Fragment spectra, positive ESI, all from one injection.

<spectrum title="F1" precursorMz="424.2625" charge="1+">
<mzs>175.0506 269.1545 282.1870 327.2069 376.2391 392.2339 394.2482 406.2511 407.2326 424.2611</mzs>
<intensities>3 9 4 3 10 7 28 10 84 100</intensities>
<ann>"C9H7N2O2+" "C18H21O2+" "C19H24NO+" "C20H27N2O2+ (C5H7NO lost)" "C24H30N3O+ (CH4O2 lost)" "C24H30N3O2+ (CH4O lost)" "C24H32N3O2+ (CH2O lost)" "C25H32N3O2+ (H2O lost)" "C25H31N2O3+ (NH3 lost)" "C25H34N3O3+ (precursor)"</ann>
</spectrum>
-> The ion is C25H34N3O3+. (p = 0.99). Eluted at 52.6 min.

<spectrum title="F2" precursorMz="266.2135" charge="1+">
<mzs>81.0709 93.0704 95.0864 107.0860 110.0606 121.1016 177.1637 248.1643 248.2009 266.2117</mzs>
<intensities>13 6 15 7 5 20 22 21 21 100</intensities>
<ann>"C6H9+" "C7H9+" "C7H11+" "C8H11+" "C6H8NO+" "C9H13+" "C13H21+ (C3H7NO2 lost)" "" "C16H26NO+ (H2O lost)" "C16H28NO2+ (precursor)"</ann>
</spectrum>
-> The ion is C16H28NO2+. (p = 0.99). Eluted at 52.5 min.

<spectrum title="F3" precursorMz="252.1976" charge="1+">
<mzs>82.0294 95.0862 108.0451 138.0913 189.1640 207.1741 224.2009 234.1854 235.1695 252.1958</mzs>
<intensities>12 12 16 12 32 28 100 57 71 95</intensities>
<ann>"C4H4NO+" "C7H11+" "C6H6NO+" "C8H12NO+" "C14H21+ (CH5NO2 lost)" "C14H23O+ (CH3NO lost)" "C14H26NO+ (CO lost)" "C15H24NO+ (H2O lost)" "C15H23O2+ (NH3 lost)" "C15H26NO2+ (precursor)"</ann>
</spectrum>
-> The ion is C15H26NO2+. (p = 1.00). Eluted at 52.5 min.

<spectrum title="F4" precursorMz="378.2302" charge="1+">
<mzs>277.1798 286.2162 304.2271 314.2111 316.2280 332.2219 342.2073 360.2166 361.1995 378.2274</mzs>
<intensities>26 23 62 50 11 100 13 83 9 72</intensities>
<ann>"C17H25O3+" "C19H28NO+ (C2H4O4 lost)" "C19H30NO2+ (C2H2O3 lost)" "C20H28NO2+ (CH2O2 + H2O lost)" "C20H30NO2+ (CH2O3 lost)" "C20H30NO3+ (CH2O2 lost)" "C21H28NO3+ (2 H2O lost)" "C21H30NO4+ (H2O lost)" "" "C21H32NO5+ (precursor)"</ann>
</spectrum>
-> Ion C21H32NO5+, likely [M+H]+ of C21H31NO5; structure open. (p = 0.89). Eluted at 52.5 min.

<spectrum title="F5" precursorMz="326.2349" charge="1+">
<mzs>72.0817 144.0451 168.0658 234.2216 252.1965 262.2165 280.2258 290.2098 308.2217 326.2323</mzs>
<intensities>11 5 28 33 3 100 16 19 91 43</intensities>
<ann>"C4H10N+" "C9H6NO+" "C8H10NO3+" "C16H28N+ (C2H4O4 lost)" "" "C17H28NO+ (CH2O2 + H2O lost)" "" "" "C18H30NO3+ (H2O lost)" "C18H32NO4+ (precursor)"</ann>
</spectrum>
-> Ion C18H32NO4+, likely [M+H]+ of C18H31NO4; structure open. (p = 0.84). Eluted at 52.5 min.

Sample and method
Source: Streptomyces coelicolor
Acquired on: Diones UltiMate 3000
Preparation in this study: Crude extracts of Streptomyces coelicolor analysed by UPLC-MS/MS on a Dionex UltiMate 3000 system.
Project: Streptomyces data August 2019
